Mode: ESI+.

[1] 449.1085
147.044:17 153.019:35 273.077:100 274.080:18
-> The ion is C21H21O11+. Class: Flavonoids. Retention 209 s.
Assigned peaks: 273.077 C15H13O5+ loss of C6H8O6; 153.019 C7H5O4+; 147.044 C9H7O2+

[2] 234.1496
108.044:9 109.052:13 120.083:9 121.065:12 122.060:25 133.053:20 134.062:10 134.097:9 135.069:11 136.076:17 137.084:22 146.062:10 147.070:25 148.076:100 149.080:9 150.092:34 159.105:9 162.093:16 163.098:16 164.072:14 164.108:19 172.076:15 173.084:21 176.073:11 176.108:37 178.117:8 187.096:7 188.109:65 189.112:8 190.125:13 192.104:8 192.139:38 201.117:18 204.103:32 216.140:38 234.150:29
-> The ion is C14H20NO2+. Retention 214 s.
Assigned peaks: 234.150 C14H20NO2+ precursor; 216.140 C14H18NO+ loss of H2O; 204.103 C12H14NO2+ loss of C2H6; 201.117 C13H15NO+•; 192.139 C12H18NO+ loss of C2H2O; 190.125 C12H16NO+ loss of C2H4O; 188.109 C12H14NO+ loss of C2H6O; 176.108 C11H14NO+ loss of C3H6O; 173.084 C11H11NO+•; 172.076 C11H10NO+ loss of C3H10O; 164.108 C10H14NO+ loss of C4H6O; 164.072 C9H10NO2+ loss of C5H10; 150.092 C9H12NO+ loss of C5H8O; 148.076 C9H10NO+ loss of C5H10O; 147.070 C9H9NO+•; 137.084 C8H11NO+•; 136.076 C8H10NO+ loss of C6H10O; 135.069 C8H9NO+•; 134.097 C9H12N+ loss of C5H8O2; 133.053 C8H7NO+•; 121.065 C8H9O+ loss of C6H11NO; 108.044 C6H6NO+ loss of C8H14O

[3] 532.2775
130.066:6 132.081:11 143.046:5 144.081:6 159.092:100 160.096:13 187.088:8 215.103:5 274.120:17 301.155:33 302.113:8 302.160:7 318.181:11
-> Ion C26H38N5O7+, likely [M+H]+ of C26H37N5O7; structure open. Class: Polypeptides. Retention 217 s.
Assigned peaks: 318.181 C17H24N3O3+; 302.113 C15H16N3O4+; 301.155 C17H21N2O3+; 274.120 C14H16N3O3+; 187.088 C11H11N2O+; 159.092 C10H11N2+; 144.081 C10H10N+; 143.046 C5H7N2O3+; 132.081 C9H10N+; 130.066 C9H8N+
Chance of each structure for C26H37N5O7 [M+H]+: CCC(C)C(NC(=O)C(Cc1c[nH]c2ccccc12)NC(=O)C(CC(=O)O)NC(=O)C(N)C(C)C)C(=O)O (in silico): 0.08; CC(C)CC(NC(=O)C(Cc1c[nH]c2ccccc12)NC(=O)C(CC(=O)O)NC(=O)C(N)C(C)C)C(=O)O (in silico): 0.04; other: 0.88

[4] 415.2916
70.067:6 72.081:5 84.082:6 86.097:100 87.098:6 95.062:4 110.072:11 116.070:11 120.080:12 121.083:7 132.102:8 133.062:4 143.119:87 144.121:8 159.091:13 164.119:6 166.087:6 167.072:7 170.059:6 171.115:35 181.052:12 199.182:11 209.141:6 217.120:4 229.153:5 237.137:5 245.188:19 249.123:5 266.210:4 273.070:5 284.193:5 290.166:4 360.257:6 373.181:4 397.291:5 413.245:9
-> Ion C20H39N4O5+, likely [M+H]+ of C20H38N4O5; structure open. Retention 217 s.
Assigned peaks: 266.210 C11H28N3O4+ loss of C9H11NO; 245.188 C12H25N2O3+ loss of C8H14N2O2; 217.120 C9H17N2O4+ loss of C11H22N2O; 209.141 C10H17N4O+; 199.182 C11H23N2O+; 171.115 C8H15N2O2+; 167.072 C9H11O3+; 166.087 C9H12NO2+; 164.119 C9H14N3+; 143.119 C7H15N2O+; 133.062 C4H9N2O3+; 132.102 C6H14NO2+; 110.072 C5H8N3+; 86.097 C5H12N+; 84.082 C5H10N+; 72.081 C4H10N+

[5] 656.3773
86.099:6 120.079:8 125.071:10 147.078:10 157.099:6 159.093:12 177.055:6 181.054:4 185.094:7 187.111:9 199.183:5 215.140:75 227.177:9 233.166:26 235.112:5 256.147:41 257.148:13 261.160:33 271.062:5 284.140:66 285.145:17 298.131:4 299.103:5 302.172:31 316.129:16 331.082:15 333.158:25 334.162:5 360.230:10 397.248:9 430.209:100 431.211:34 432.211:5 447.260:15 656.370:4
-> Unassigned. Retention 218 s.

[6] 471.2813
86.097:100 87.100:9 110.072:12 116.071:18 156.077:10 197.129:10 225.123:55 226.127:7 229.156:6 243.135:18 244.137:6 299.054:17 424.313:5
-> Ion C22H39N4O7+, likely [M+H]+ of C22H38N4O7; structure open. Retention 219 s.
Assigned peaks: 243.135 C11H19N2O4+; 229.156 C11H21N2O3+; 225.123 C11H17N2O3+; 197.129 C10H17N2O2+; 156.077 C6H10N3O2+; 116.071 C5H10NO2+; 110.072 C5H8N3+; 86.097 C5H12N+

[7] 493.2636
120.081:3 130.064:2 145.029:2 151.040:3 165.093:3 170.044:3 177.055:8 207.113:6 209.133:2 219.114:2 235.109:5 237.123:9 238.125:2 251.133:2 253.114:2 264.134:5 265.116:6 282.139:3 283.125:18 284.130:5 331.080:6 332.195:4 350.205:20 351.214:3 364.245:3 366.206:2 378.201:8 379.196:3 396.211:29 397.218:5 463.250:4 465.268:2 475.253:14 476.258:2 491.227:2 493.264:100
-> Ion C22H38N4NaO7+, likely [M+Na]+ of C22H38N4O7; structure open. Retention 219 s.
Assigned peaks: 493.264 C22H38N4NaO7+ precursor; 475.253 C22H36N4NaO6+ loss of H2O; 396.211 C17H31N3NaO6+ loss of C5H7NO; 379.196 C16H28N4NaO5+ loss of C6H10O2; 378.201 C17H29N3NaO5+ loss of C5H9NO2; 364.245 C16H34N3O6+ loss of C6H4NNaO; 350.205 C16H29N3NaO4+ loss of C6H9NO3; 332.195 C16H27N3NaO3+ loss of C6H11NO4; 283.125 C8H19N4O7+; 264.134 C11H19N3NaO3+; 237.123 C10H18N2NaO3+; 219.114 C12H15N2O2+; 209.133 C16H17+; 177.055 C10H9O3+; 165.093 C10H13O2+; 151.040 C8H7O3+; 145.029 C9H5O2+; 130.064 C7H9NNa+; 120.081 C8H10N+

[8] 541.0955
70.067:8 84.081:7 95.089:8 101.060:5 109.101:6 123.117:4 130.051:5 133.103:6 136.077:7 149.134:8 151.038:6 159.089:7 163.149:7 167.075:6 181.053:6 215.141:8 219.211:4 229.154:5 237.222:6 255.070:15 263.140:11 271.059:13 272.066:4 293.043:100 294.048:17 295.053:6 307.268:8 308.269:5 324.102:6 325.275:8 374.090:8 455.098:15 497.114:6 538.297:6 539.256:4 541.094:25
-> The ion is C24H22NaO13+. Another ion of the same compound would help confirm this. Retention 225 s.
Assigned peaks: 541.094 C24H22NaO13+ precursor; 455.098 C21H20NaO10+ loss of C3H2O3; 293.043 C15H10NaO5+; 271.059 C13H12NaO5+; 151.038 C6H8NaO3+; 133.103 C10H13+; 123.117 C9H15+; 109.101 C8H13+; 101.060 C5H9O2+

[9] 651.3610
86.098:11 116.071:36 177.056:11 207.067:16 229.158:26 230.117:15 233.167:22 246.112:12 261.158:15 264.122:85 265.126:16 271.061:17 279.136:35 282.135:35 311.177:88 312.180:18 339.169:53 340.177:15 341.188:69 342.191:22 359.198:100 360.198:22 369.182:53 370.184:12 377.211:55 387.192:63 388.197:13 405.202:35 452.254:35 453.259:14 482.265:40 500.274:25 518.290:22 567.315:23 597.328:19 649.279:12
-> Ion C32H51N4O10+, likely [M+H]+ of C32H50N4O10; structure open. Class: Carboxylic acids and derivatives. Retention 226 s.
Assigned peaks: 597.328 C29H47N3O10+•; 567.315 C28H45N3O9+•; 518.290 C27H40N3O7+ loss of C5H11NO3; 500.274 C24H40N2O9+•; 482.265 C24H38N2O8+•; 387.192 C21H27N2O5+; 377.211 C20H29N2O5+; 369.182 C21H25N2O4+; 359.198 C20H27N2O4+; 341.188 C20H25N2O3+; 340.177 C17H26NO6+; 311.177 C19H23N2O2+; 282.135 C14H20NO5+; 279.136 C14H19N2O4+; 271.061 C15H11O5+; 261.158 C10H21N4O4+; 233.167 C14H21N2O+; 229.158 C14H19N3+•; 177.056 C10H9O3+; 116.071 C5H10NO2+; 86.098 C5H12N+
Chance of each structure for C32H50N4O10 [M+H]+: CC(C)CC(NC(=O)C(Cc1ccccc1)NCC(=O)C(O)C(O)C(O)CO)C(=O)NC(CC(C)C)C(=O)N1CCCC1C(=O)O (in silico): 0.18; other: 0.82

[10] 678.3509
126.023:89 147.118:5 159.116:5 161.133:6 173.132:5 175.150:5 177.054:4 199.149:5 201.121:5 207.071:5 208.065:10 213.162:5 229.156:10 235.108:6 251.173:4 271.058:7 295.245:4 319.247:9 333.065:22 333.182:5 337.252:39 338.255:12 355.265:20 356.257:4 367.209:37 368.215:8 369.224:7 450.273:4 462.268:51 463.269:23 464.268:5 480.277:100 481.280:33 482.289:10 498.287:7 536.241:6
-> Ion C32H56NO12S+, likely [M+H]+ of C32H55NO12S; structure open. Retention 228 s.
Assigned peaks: 498.287 C29H40NO6+ loss of C3H16O6S; 480.277 C29H38NO5+ loss of C3H18O7S; 450.273 C21H40NO9+; 369.224 C27H29O+; 355.265 C24H35O2+; 333.065 C13H17O8S+; 319.247 C21H35S+; 295.245 C22H31+; 271.058 C19H11S+; 208.065 C7H14NO4S+; 207.071 C8H15O4S+; 199.149 C15H19+; 175.150 C13H19+; 161.133 C12H17+; 147.118 C11H15+; 126.023 C2H8NO3S+

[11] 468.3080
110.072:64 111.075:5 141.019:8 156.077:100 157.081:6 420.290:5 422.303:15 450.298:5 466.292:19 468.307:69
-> Ion C24H42N3O6+, likely [M+H]+ of C24H41N3O6; structure open. Class: Carboxylic acids and derivatives. Retention 233 s.
Assigned peaks: 468.307 C24H42N3O6+ precursor; 450.298 C24H40N3O5+ loss of H2O; 422.303 C23H40N3O4+ loss of CH2O2; 420.290 C23H38N3O4+ loss of CH4O2; 156.077 C6H10N3O2+; 141.019 C6H5O4+; 110.072 C5H8N3+

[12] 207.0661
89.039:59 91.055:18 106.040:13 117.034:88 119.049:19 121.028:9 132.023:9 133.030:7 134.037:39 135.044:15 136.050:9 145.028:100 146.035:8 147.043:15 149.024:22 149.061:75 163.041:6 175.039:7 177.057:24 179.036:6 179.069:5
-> The ion is C11H11O4+. Retention 250 s.
Assigned peaks: 175.039 C10H7O3+ loss of CH4O; 149.061 C9H9O2+ loss of C2H2O2; 149.024 C8H5O3+ loss of C3H6O; 145.028 C9H5O2+ loss of C2H6O2; 134.037 C8H6O2+•; 117.034 C8H5O+ loss of C3H6O3; 91.055 C7H7+ loss of C4H4O4; 89.039 C7H5+ loss of C4H6O4

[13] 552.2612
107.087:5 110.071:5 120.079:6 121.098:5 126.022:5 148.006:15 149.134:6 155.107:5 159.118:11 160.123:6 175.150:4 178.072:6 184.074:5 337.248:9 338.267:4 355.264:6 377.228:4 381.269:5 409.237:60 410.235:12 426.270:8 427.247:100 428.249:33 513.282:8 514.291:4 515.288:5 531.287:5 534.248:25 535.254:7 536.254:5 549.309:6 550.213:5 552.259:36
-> Ion C26H43NNaO8S+, likely [M+Na]+ of C26H43NO8S; structure open. Class: Steroids and steroid derivatives. Retention 253 s.
Assigned peaks: 552.259 C26H43NNaO8S+ precursor; 427.247 C24H36NaO5+ loss of C2H7NO3S; 426.270 C23H40NO4S+ loss of C3H3NaO4; 338.267 C18H37NNaO3+; 184.074 C10H11NNaO+; 178.072 C6H12NO5+; 175.150 C13H19+; 159.118 C12H15+; 155.107 C9H15O2+; 149.134 C11H17+; 126.022 C2H8NO3S+; 120.079 C6H11NNa+; 107.087 C8H11+
Chance of each structure for C26H43NO8S [M+Na]+: CC(C=CC(=O)NCCS(=O)(=O)O)C1CCC2C3C(O)C(O)C4CC(O)CCC4(C)C3CC(O)C12C: 0.12; other: 0.88

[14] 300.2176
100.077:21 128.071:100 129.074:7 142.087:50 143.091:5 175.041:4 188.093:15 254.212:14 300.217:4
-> Ion C16H30NO4+, likely [M+H]+ of C16H29NO4; structure open. Class: Carboxylic acids and derivatives. Retention 269 s.
Assigned peaks: 300.217 C16H30NO4+ precursor; 254.212 C15H28NO2+ loss of CH2O2; 188.093 C8H14NO4+ loss of C8H16; 142.087 C7H12NO2+ loss of C9H18O2; 128.071 C6H10NO2+ loss of C10H20O2; 100.077 C5H10NO+
Chance of each structure for C16H29NO4 [M+H]+: 4-(2-ethylhexoxy)-4-oxo-2-pyrrolidin-1-ylbutanoic acid, CCCCC(CC)COC(=O)CC(C(=O)O)N1CCCC1: 0.22; CCCCC(CC)COC(=O)CCN1CCCC1C(=O)O (in silico): 0.08; other: 0.70

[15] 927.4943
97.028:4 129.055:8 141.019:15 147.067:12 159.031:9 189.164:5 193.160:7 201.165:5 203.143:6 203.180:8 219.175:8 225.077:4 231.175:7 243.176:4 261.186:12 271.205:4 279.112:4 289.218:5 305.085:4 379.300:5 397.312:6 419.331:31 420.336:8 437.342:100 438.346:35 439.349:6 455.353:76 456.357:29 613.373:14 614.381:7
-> Ion C47H75O18+, likely [M+H]+ of C47H74O18; structure open. Class: Prenol lipids. Retention 289 s.
Assigned peaks: 455.353 C30H47O3+; 437.342 C30H45O2+; 419.331 C30H43O+; 397.312 C27H41O2+; 379.300 C27H39O+; 289.218 C19H29O2+; 261.186 C17H25O2+; 243.176 C17H23O+; 231.175 C16H23O+; 225.077 C11H13O5+; 219.175 C15H23O+; 203.180 C15H23+; 203.143 C14H19O+; 201.165 C15H21+; 193.160 C13H21O+; 189.164 C14H21+; 147.067 C6H11O4+; 141.019 C6H5O4+; 129.055 C6H9O3+; 97.028 C5H5O2+

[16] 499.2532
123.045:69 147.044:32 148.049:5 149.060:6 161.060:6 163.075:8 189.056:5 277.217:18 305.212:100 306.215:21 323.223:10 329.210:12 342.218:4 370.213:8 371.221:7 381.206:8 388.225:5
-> Ion C25H39O10+, likely [M+H]+ of C25H38O10; structure open. Retention 307 s.
Assigned peaks: 381.206 C24H29O4+ loss of CH10O6; 323.223 C19H31O4+ loss of C6H8O6; 305.212 C19H29O3+ loss of C6H10O7; 277.217 C18H29O2+; 189.056 C11H9O3+; 149.060 C9H9O2+; 147.044 C9H7O2+; 123.045 C7H7O2+

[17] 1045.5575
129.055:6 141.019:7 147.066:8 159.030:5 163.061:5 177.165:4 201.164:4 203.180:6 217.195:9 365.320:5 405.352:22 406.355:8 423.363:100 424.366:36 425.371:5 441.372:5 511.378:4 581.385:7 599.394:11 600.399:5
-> Ion C52H85O21+, likely [M+H]+ of C52H84O21; structure open. Retention 315 s.
Assigned peaks: 599.394 C36H55O7+; 581.385 C36H53O6+; 423.363 C30H47O+; 405.352 C30H45+; 217.195 C16H25+; 203.180 C15H23+; 201.164 C15H21+; 177.165 C13H21+; 163.061 C6H11O5+; 159.030 C6H7O5+; 147.066 C6H11O4+; 141.019 C6H5O4+; 129.055 C6H9O3+
Chance of each structure for C52H84O21 [M+H]+: CC1OC(OC2C(OC3C(OC4CCC5(C)C(CCC6(C)C5CC=C5C7CC(C)(C)CC(OC8OCC(O)C(O)C8O)C7(C)CCC56C)C4(C)CO)OC(C(=O)O)C(O)C3O)OCC(O)C2O)C(O)C(O)C1O: 0.18; other: 0.82

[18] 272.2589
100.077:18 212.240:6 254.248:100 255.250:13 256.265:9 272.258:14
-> Ion C16H34NO2+, likely [M+H]+ of C16H33NO2; structure open. Retention 317 s.
Assigned peaks: 272.258 C16H34NO2+ precursor; 254.248 C16H32NO+ loss of H2O; 100.077 C5H10NO+ loss of C11H24O
Chance of each structure for C16H33NO2 [M+H]+: CCCCCCCCCCCCN1CCOC(O)C1 (in silico): 0.11; other: 0.89

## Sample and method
Organism or sample type: Mus musculus
Mass spectrometer: maXis
Sample metadata: material: feces; treatment: Salmonella infection; method: C18 reverse phase, positive ESI, Bruker maXis Impact; health: healthy; extract: 50% methanol; sex: female; time: day 0
Data set: SEED - Mouse Fecal Samples
MassIVE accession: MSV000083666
